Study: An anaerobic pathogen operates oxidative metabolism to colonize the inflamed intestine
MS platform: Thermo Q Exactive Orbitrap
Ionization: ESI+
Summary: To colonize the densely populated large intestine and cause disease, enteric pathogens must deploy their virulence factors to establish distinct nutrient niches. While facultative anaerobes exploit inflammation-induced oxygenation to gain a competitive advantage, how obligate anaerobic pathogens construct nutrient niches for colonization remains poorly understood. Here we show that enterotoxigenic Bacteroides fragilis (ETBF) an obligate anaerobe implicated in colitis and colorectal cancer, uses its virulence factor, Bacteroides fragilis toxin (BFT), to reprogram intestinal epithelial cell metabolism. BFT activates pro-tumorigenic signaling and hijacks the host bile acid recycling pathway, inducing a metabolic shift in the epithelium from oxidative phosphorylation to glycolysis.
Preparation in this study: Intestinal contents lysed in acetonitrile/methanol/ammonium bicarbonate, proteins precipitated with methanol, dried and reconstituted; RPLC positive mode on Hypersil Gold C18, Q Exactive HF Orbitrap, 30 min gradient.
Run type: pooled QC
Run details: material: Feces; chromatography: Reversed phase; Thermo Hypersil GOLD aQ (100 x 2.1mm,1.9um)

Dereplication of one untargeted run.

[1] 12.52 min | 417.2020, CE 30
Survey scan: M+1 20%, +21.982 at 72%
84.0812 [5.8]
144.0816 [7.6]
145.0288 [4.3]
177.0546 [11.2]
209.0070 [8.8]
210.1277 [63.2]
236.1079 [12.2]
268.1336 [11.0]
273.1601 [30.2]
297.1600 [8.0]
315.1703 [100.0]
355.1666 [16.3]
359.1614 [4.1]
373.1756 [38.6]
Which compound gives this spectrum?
Composition C22H29N2O6+; not identified further. (p = 0.94).
Peak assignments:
84.0812 C5H10N+
144.0816 C10H10N+
145.0288 C9H5O2+
177.0546 C10H9O3+
210.1277 C15H16N+
236.1079 C16H14NO+
268.1336 C17H18NO2+
273.1601 C16H21N2O2+
297.1600 C18H21N2O2+
315.1703 C18H23N2O3+
355.1666 C20H23N2O4+ loss of C2H6O2
359.1614 C19H23N2O5+ loss of C3H6O
373.1756 C20H25N2O5+ loss of C2H4O

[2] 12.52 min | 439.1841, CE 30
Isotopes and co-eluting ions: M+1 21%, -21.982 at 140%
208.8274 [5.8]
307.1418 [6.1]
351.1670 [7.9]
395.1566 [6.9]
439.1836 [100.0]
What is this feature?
Composition C22H28N2NaO6+; not identified further. This ion alone may not settle the call. (p = 0.92).
Peak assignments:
307.1418 C17H20N2NaO2+
351.1670 C19H24N2NaO3+ loss of C3H4O3
439.1836 C22H28N2NaO6+ precursor

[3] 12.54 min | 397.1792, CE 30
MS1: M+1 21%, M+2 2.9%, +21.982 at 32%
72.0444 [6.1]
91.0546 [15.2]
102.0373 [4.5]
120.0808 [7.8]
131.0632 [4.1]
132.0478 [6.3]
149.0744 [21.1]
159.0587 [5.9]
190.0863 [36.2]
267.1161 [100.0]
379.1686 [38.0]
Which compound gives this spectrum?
C19H29N2O5S+; most likely C19H28N2O5S as [M+H]+. No structure assigned. (p = 0.98).
Ranked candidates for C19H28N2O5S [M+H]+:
CC(C)(CO)C(O)C(=O)NCCC(=O)NCCSC(=O)Cc1ccccc1 (in silico), p=0.24
not listed, p=0.76
Peak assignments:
72.0444 C3H6NO+
91.0546 C7H7+
102.0373 C4H8NS+
120.0808 C8H10N+
131.0632 C5H11N2S+
132.0478 C5H10NOS+
149.0744 C5H13N2OS+
159.0587 C6H11N2OS+
190.0863 C11H12NO2+
267.1161 C13H19N2O2S+
379.1686 C19H27N2O4S+ loss of H2O

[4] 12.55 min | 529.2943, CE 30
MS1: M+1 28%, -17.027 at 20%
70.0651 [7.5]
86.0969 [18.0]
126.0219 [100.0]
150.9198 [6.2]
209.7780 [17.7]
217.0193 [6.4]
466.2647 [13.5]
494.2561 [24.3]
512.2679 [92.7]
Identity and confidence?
C26H45N2O7S+; most likely C26H41NO7S as [M+NH4]+. No structure assigned. Class: Steroids and steroid derivatives. (p = 0.96).
Peak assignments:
70.0651 C4H8N+
86.0969 C5H12N+
126.0219 C2H8NO3S+
494.2561 C26H40NO6S+ loss of H2O + NH3
512.2679 C26H42NO7S+ loss of NH3

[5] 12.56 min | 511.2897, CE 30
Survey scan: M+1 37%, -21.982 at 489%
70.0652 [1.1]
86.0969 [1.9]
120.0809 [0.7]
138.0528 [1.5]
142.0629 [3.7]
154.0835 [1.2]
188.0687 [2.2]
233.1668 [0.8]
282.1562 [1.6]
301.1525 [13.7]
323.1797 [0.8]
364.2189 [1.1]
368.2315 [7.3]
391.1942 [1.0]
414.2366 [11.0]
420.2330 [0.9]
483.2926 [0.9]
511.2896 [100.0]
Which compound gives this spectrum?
C26H40N4NaO5+; most likely C26H40N4O5 as [M+Na]+. No structure assigned. Class: Polypeptides. (p = 0.99).
Peak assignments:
70.0652 C4H8N+
86.0969 C5H12N+
120.0809 C8H10N+
138.0528 C5H9NNaO2+
142.0629 C8H9NNa+
154.0835 C6H13NNaO2+
188.0687 C9H11NNaO2+
301.1525 C15H22N2NaO3+
368.2315 C20H31N3NaO2+
391.1942 C17H28N4NaO5+
414.2366 C21H33N3NaO4+ loss of C5H7NO
511.2896 C26H40N4NaO5+ precursor

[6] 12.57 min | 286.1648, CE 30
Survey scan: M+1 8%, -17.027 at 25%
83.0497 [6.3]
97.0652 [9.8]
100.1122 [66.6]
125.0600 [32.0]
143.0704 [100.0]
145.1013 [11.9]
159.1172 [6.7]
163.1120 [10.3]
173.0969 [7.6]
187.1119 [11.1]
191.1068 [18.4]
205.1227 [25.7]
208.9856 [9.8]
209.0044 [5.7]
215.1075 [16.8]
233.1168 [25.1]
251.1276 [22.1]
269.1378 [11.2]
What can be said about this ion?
Composition C14H24NO5+; not identified further. (p = 1.00).
Peak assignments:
83.0497 C5H7O+
97.0652 C6H9O+
125.0600 C7H9O2+
143.0704 C7H11O3+
145.1013 C11H13+
159.1172 C12H15+
163.1120 C11H15O+
173.0969 C12H13O+
187.1119 C13H15O+ loss of CH9NO4
191.1068 C12H15O2+ loss of C2H9NO3
205.1227 C13H17O2+ loss of CH7NO3
215.1075 C14H15O2+ loss of H9NO3
233.1168 C14H17O3+ loss of 2 H2O + NH3
251.1276 C14H19O4+ loss of H2O + NH3
269.1378 C14H21O5+ loss of NH3

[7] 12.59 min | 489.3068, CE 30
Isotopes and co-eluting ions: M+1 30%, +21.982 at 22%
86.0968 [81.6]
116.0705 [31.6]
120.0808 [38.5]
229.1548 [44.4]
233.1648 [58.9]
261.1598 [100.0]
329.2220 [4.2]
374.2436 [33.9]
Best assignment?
C26H41N4O5+; most likely C26H40N4O5 as [M+H]+. No structure assigned. Class: Polypeptides. (p = 0.99).
Ranked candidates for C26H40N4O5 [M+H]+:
CCC(C)C(N)C(=O)NC(Cc1ccccc1)C(=O)NC(C(=O)N1CCCC1C(=O)O)C(C)CC (in silico), p=0.09
CCC(C)C(N)C(=O)NC(Cc1ccccc1)C(=O)NC(CC(C)C)C(=O)N1CCCC1C(=O)O (in silico), p=0.03
CCC(C)C(NC(=O)C(Cc1ccccc1)NC(=O)C(N)CC(C)C)C(=O)N1CCCC1C(=O)O (in silico), p=0.03
not listed, p=0.85
Peak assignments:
86.0968 C5H12N+
116.0705 C5H10NO2+
120.0808 C8H10N+
229.1548 C11H21N2O3+
233.1648 C14H21N2O+
261.1598 C15H21N2O2+
329.2220 C20H29N2O2+
374.2436 C21H32N3O3+

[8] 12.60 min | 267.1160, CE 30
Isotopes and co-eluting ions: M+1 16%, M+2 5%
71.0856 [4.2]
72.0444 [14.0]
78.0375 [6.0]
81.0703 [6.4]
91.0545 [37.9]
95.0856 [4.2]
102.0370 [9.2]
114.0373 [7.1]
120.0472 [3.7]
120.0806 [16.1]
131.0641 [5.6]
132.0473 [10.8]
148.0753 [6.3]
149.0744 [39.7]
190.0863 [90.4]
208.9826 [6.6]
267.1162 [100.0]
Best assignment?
Composition C13H19N2O2S+; not identified further. (p = 1.00).
Peak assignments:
71.0856 C5H11+
72.0444 C3H6NO+
78.0375 C2H8NS+
81.0703 C6H9+
91.0545 C7H7+
95.0856 C7H11+
102.0370 C4H8NS+
114.0373 C5H8NS+
120.0472 C4H10NOS+
120.0806 C8H10N+
131.0641 C5H11N2S+
132.0473 C5H10NOS+
148.0753 C9H10NO+
149.0744 C5H13N2OS+
190.0863 C11H12NO2+ loss of C2H7NS
267.1162 C13H19N2O2S+ precursor

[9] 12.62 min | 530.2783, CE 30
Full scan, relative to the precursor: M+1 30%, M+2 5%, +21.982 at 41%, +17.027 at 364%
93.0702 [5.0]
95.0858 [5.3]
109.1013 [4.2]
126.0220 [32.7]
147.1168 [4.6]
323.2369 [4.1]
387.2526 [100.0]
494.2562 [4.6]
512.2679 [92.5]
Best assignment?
Best ion formula, uncertain: C26H44NO8S+. (p = 0.88).
Peak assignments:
93.0702 C7H9+
95.0858 C7H11+
109.1013 C8H13+
126.0220 C2H8NO3S+
147.1168 C11H15+
323.2369 C23H31O+
387.2526 C24H35O4+
494.2562 C26H40NO6S+ loss of 2 H2O
512.2679 C26H42NO7S+ loss of H2O

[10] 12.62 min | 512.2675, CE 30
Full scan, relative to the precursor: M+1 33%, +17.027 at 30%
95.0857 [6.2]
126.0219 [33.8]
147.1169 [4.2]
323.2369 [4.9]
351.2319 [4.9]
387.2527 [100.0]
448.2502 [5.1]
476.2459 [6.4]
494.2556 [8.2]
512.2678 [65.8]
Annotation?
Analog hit: taurohyocholic acid | CC(CCC(=O)NCCS(=O)(=O)O)C1CCC2C3C(O)C(O)C4CC(O)CCC4(C)C3CCC12C | [M+H-2H2O]+ | delta +31.9898 | +O2. 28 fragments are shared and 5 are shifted. Ion formula C26H42NO7S+. Treat the relationship as a lead only. Co-elutes with 9, which gives this ion as a fragment: possibly formed in the source.
Peak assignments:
95.0857 C7H11+
126.0219 C2H8NO3S+
147.1169 C11H15+
351.2319 C24H31O2+
387.2527 C24H35O4+
512.2678 C26H42NO7S+ precursor

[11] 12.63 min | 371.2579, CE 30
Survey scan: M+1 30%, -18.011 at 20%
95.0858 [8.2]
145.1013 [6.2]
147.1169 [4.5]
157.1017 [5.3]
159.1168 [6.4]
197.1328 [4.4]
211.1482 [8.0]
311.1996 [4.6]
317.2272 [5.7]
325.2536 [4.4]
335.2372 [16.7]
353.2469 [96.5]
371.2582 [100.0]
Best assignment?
Composition C24H35O3+; not identified further. Class: Steroids and steroid derivatives. (p = 1.00).
Peak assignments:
95.0858 C7H11+
145.1013 C11H13+
147.1169 C11H15+
157.1017 C12H13+
159.1168 C12H15+
197.1328 C15H17+
211.1482 C16H19+
317.2272 C24H29+ loss of 3 H2O
325.2536 C23H33O+ loss of CH2O2
335.2372 C24H31O+ loss of 2 H2O
353.2469 C24H33O2+ loss of H2O
371.2582 C24H35O3+ precursor

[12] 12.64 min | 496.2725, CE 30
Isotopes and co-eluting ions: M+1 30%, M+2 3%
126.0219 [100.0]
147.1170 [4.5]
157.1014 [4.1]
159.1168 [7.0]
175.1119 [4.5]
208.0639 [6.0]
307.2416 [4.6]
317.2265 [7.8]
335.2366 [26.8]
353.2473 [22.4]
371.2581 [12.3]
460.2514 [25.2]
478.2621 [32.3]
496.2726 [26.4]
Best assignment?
Composition C26H42NO6S+; not identified further. Class: Steroids and steroid derivatives. (p = 1.00).
Peak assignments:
126.0219 C2H8NO3S+
147.1170 C11H15+
157.1014 C12H13+
159.1168 C12H15+
175.1119 C12H15O+
208.0639 C7H14NO4S+
307.2416 C23H31+
317.2265 C24H29+
335.2366 C24H31O+
353.2473 C24H33O2+
371.2581 C24H35O3+
460.2514 C26H38NO4S+ loss of 2 H2O
478.2621 C26H40NO5S+ loss of H2O
496.2726 C26H42NO6S+ precursor

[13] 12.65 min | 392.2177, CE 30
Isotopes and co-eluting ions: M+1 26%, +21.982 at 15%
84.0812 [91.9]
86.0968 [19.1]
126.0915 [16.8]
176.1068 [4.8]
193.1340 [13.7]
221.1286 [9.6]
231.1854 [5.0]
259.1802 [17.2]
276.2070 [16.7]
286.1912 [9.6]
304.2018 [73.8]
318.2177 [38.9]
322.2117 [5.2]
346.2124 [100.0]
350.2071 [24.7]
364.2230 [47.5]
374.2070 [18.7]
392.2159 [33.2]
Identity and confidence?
Best ion formula, uncertain: C20H30N3O5+. (p = 0.78).
Peak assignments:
84.0812 C5H10N+
86.0968 C5H12N+
126.0915 C7H12NO+
176.1068 C11H14NO+
193.1340 C11H17N2O+
221.1286 C12H17N2O2+
231.1854 C15H23N2+
259.1802 C16H23N2O+
276.2070 C16H26N3O+
286.1912 C17H24N3O+
304.2018 C17H26N3O2+ loss of C3H4O3
318.2177 C18H28N3O2+ loss of C2H2O3
322.2117 C17H28N3O3+ loss of C3H2O2
346.2124 C19H28N3O3+ loss of CH2O2
350.2071 C18H28N3O4+ loss of C2H2O
364.2230 C19H30N3O4+ loss of CO
374.2070 C20H28N3O4+ loss of H2O
392.2159 C20H30N3O5+ precursor

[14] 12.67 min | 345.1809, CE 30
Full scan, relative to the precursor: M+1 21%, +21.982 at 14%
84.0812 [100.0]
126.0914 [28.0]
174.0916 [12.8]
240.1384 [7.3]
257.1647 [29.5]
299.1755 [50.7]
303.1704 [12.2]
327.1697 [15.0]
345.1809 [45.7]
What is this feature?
Best ion formula, uncertain: C19H25N2O4+. (p = 0.54).
Peak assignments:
84.0812 C5H10N+
126.0914 C7H12NO+
174.0916 C11H12NO+
240.1384 C16H18NO+
257.1647 C16H21N2O+ loss of C3H4O3
299.1755 C18H23N2O2+ loss of CH2O2
303.1704 C17H23N2O3+ loss of C2H2O
327.1697 C19H23N2O3+ loss of H2O
345.1809 C19H25N2O4+ precursor

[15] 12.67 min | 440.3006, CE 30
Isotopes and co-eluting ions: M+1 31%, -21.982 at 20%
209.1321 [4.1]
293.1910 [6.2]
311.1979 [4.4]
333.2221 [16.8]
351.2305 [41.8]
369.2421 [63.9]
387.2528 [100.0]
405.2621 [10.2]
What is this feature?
C24H42NO6+; most likely C24H38O6 as [M+NH4]+. No structure assigned. Class: Steroids and steroid derivatives. (p = 0.96).
Peak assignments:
209.1321 C16H17+
293.1910 C21H25O+
369.2421 C24H33O3+ loss of H9NO3
387.2528 C24H35O4+ loss of 2 H2O + NH3

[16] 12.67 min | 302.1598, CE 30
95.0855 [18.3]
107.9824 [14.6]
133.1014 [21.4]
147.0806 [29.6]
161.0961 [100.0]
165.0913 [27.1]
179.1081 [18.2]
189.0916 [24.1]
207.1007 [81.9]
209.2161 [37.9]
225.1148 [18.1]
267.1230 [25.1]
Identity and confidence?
C14H24NO6+; most likely C14H20O6 as [M+NH4]+. No structure assigned. (p = 0.96).
Peak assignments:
95.0855 C7H11+
133.1014 C10H13+
147.0806 C10H11O+
161.0961 C11H13O+
165.0913 C10H13O2+
189.0916 C12H13O2+
267.1230 C14H19O5+ loss of H2O + NH3

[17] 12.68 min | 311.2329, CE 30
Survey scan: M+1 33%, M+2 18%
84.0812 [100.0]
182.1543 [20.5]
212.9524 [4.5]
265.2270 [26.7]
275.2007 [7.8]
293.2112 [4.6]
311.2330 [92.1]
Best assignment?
Composition C17H31N2O3+; not identified further. Class: Carboxylic acids and derivatives. (p = 0.99).
Peak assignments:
84.0812 C5H10N+
182.1543 C11H20NO+
265.2270 C16H29N2O+ loss of CH2O2
311.2330 C17H31N2O3+ precursor

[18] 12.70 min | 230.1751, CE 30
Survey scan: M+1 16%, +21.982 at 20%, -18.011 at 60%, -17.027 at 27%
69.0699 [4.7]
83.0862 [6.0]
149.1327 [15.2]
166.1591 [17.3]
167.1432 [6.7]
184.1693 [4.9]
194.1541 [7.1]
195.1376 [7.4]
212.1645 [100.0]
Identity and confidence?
C12H24NO3+; most likely C12H23NO3 as [M+H]+. No structure assigned. Class: Fatty Acyls. (p = 0.98).
Ranked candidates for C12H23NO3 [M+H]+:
12-amino-12-oxododecanoic acid, NC(=O)CCCCCCCCCCC(=O)O (in silico), p=0.21
not listed, p=0.79
Peak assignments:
69.0699 C5H9+
83.0862 C6H11+
149.1327 C11H17+ loss of CH7NO3
166.1591 C11H20N+ loss of CH2O2 + H2O
167.1432 C11H19O+ loss of CH5NO2
184.1693 C11H22NO+ loss of CH2O2
194.1541 C12H20NO+ loss of 2 H2O
195.1376 C12H19O2+ loss of H2O + NH3
212.1645 C12H22NO2+ loss of H2O

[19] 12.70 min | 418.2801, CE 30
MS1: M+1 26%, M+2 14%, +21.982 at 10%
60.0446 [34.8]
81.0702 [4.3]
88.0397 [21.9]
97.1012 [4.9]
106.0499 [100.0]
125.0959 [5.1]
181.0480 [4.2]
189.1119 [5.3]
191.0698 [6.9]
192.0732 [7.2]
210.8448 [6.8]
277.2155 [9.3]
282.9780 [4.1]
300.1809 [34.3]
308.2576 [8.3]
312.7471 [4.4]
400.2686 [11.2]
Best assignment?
C21H40NO7+; most likely C21H39NO7 as [M+H]+. No structure assigned. (p = 0.94).
Peak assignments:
60.0446 C2H6NO+
81.0702 C6H9+
88.0397 C3H6NO2+
97.1012 C7H13+
106.0499 C3H8NO3+
125.0959 C8H13O+
189.1119 C9H17O4+
191.0698 C11H11O3+
277.2155 C18H29O2+
300.1809 C15H26NO5+
308.2576 C19H34NO2+
400.2686 C21H38NO6+ loss of H2O

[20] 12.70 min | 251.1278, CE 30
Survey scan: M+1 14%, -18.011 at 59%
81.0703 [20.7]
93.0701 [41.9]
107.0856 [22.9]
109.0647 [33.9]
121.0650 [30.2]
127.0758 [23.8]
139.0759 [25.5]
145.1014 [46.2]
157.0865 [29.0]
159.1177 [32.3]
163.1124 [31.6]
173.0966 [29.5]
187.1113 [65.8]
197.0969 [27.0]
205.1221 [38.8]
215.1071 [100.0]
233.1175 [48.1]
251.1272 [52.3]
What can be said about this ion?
Composition C14H19O4+; not identified further. (p = 1.00).
Peak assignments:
81.0703 C6H9+
93.0701 C7H9+
107.0856 C8H11+
109.0647 C7H9O+
121.0650 C8H9O+
127.0758 C7H11O2+
139.0759 C8H11O2+
145.1014 C11H13+
157.0865 C8H13O3+ loss of C6H6O
159.1177 C12H15+ loss of C2H4O4
163.1124 C11H15O+ loss of C3H4O3
173.0966 C12H13O+ loss of C2H6O3
187.1113 C13H15O+ loss of CH2O2 + H2O
197.0969 C14H13O+ loss of 3 H2O
205.1221 C13H17O2+ loss of CH2O2
215.1071 C14H15O2+ loss of 2 H2O
233.1175 C14H17O3+ loss of H2O
251.1272 C14H19O4+ precursor

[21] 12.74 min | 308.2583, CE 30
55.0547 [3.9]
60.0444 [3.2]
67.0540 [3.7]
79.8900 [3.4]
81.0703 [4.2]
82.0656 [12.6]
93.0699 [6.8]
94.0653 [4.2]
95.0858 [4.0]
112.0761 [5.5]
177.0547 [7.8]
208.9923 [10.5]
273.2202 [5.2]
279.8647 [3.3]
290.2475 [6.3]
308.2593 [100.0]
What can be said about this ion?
Composition C19H34NO2+; not identified further. (p = 0.99).
Peak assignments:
55.0547 C4H7+
60.0444 C2H6NO+
67.0540 C5H7+
81.0703 C6H9+
82.0656 C5H8N+
93.0699 C7H9+
94.0653 C6H8N+
95.0858 C7H11+
112.0761 C6H10NO+
290.2475 C19H32NO+ loss of H2O
308.2593 C19H34NO2+ precursor

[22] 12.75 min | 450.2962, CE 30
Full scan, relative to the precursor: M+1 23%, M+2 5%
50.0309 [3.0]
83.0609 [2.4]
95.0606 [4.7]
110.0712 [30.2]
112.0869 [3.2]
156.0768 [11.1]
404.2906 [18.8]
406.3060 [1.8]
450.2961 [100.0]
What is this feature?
C24H40N3O5+; most likely C24H39N3O5 as [M+H]+. No structure assigned. Class: Carboxylic acids and derivatives. (p = 0.76).
Peak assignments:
83.0609 C4H7N2+
95.0606 C5H7N2+
110.0712 C5H8N3+
112.0869 C5H10N3+
156.0768 C6H10N3O2+
404.2906 C23H38N3O3+ loss of CH2O2
406.3060 C23H40N3O3+ loss of CO2
450.2961 C24H40N3O5+ precursor

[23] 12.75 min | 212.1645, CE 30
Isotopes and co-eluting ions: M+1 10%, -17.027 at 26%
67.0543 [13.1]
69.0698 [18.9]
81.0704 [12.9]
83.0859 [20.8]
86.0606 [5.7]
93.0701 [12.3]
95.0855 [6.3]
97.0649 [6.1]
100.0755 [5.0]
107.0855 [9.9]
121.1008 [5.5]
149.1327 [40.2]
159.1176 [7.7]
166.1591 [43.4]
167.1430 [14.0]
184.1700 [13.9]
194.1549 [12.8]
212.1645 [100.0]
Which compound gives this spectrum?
Composition C12H22NO2+; not identified further. (p = 1.00).
Peak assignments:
67.0543 C5H7+
69.0698 C5H9+
81.0704 C6H9+
83.0859 C6H11+
86.0606 C4H8NO+
93.0701 C7H9+
95.0855 C7H11+
97.0649 C6H9O+
100.0755 C5H10NO+
107.0855 C8H11+
121.1008 C9H13+ loss of C3H9NO2
149.1327 C11H17+ loss of CH5NO2
159.1176 C12H15+ loss of 2 H2O + NH3
166.1591 C11H20N+ loss of CH2O2
167.1430 C11H19O+ loss of CH3NO
184.1700 C11H22NO+ loss of CO
194.1549 C12H20NO+ loss of H2O
212.1645 C12H22NO2+ precursor

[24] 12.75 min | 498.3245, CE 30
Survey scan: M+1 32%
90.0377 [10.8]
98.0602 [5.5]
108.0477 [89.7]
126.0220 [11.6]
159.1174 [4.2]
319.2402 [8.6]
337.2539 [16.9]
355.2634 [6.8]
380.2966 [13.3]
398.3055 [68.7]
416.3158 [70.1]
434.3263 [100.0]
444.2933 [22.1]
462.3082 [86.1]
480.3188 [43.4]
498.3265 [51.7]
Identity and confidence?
C27H48NO5S+; most likely C27H47NO5S as [M+H]+. No structure assigned. Class: Steroids and steroid derivatives. (p = 0.95).
Ranked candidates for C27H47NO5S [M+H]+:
CC(CCC(=O)NCCS(C)=O)C1CCC2C3C(O)CC4CC(O)CCC4(C)C3CC(O)C12C, p=0.19
CC(CCC(=O)NCCS(C)=O)C1CCC2C3C(O)C(O)C4CC(O)CCC4(C)C3CCC12C (in silico), p=0.11
not listed, p=0.70
Peak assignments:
90.0377 C3H8NS+
98.0602 C5H8NO+
108.0477 C3H10NOS+
126.0220 C2H8NO3S+
159.1174 C12H15+
337.2539 C24H33O+
355.2634 C24H35O2+
398.3055 C26H40NO2+
416.3158 C26H42NO3+ loss of CH6O2S
434.3263 C26H44NO4+ loss of CH4OS
444.2933 C27H42NO2S+ loss of 3 H2O
498.3265 C27H48NO5S+ precursor

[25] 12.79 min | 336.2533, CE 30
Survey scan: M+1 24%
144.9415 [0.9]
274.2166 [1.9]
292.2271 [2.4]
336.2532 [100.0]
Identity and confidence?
Composition C20H34NO3+; not identified further. (p = 0.93).
Ranked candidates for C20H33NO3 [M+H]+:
CCCCC(=NOCC)C1=C(O)CC(C2CCCCCC2)CC1=O, p=0.07
COCOC1CCC2C(CCC3C2CCC2(C)C(=NO)CCC32)C1, p=0.03
not listed, p=0.90
Peak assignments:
274.2166 C18H28NO+ loss of C2H6O2
292.2271 C18H30NO2+ loss of C2H4O
336.2532 C20H34NO3+ precursor

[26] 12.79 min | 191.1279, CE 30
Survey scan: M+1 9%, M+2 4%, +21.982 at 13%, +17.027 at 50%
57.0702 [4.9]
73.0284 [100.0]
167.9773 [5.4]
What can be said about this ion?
C9H19O4+; most likely C9H18O4 as [M+H]+. No structure assigned. Class: Carboxylic acids and derivatives. (p = 0.95).
Ranked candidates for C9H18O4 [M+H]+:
2-(2-butoxyethoxy)ethyl formate, CCCCOCCOCCOC=O, p=0.26
not listed, p=0.74
Peak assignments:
57.0702 C4H9+
73.0284 C3H5O2+

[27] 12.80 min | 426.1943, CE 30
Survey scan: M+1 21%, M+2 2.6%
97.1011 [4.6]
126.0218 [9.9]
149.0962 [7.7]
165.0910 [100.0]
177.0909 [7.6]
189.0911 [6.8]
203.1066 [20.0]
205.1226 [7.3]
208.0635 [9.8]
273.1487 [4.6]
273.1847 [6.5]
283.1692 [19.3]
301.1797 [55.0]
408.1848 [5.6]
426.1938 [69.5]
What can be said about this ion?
Composition C21H32NO6S+; not identified further. (p = 0.90).
Peak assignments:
97.1011 C7H13+
126.0218 C2H8NO3S+
149.0962 C10H13O+
165.0910 C10H13O2+
177.0909 C11H13O2+
189.0911 C12H13O2+
203.1066 C13H15O2+
205.1226 C13H17O2+
208.0635 C7H14NO4S+
273.1487 C17H21O3+
273.1847 C18H25O2+
283.1692 C19H23O2+
301.1797 C19H25O3+
408.1848 C21H30NO5S+ loss of H2O
426.1938 C21H32NO6S+ precursor

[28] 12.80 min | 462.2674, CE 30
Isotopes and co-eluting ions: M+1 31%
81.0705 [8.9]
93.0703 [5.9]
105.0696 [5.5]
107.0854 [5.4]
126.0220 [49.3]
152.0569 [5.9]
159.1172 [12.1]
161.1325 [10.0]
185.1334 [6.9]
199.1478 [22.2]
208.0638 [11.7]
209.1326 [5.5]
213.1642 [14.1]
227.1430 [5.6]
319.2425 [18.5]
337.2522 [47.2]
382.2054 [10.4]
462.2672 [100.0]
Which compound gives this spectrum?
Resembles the [M+H-2H2O]+ spectrum of taurohyocholic acid (CC(CCC(=O)NCCS(=O)(=O)O)C1CCC2C3C(O)C(O)C4CC(O)CCC4(C)C3CCC12C, m/z 480.2778); the precursor differs by -H2O. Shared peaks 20, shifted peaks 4. Ion formula C26H40NO4S+. The formula is firmer than the structure.
Peak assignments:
81.0705 C6H9+
93.0703 C7H9+
105.0696 C8H9+
107.0854 C8H11+
126.0220 C2H8NO3S+
159.1172 C12H15+
161.1325 C12H17+
185.1334 C14H17+
199.1478 C15H19+
208.0638 C7H14NO4S+
209.1326 C16H17+
213.1642 C16H21+
227.1430 C16H19O+
319.2425 C24H31+
337.2522 C24H33O+
462.2672 C26H40NO4S+ precursor

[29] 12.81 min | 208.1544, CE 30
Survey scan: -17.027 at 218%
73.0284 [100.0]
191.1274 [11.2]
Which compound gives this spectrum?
Composition C9H22NO4+; not identified further. Class: Carboxylic acids and derivatives. (p = 1.00).
Peak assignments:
73.0284 C3H5O2+
191.1274 C9H19O4+ loss of NH3
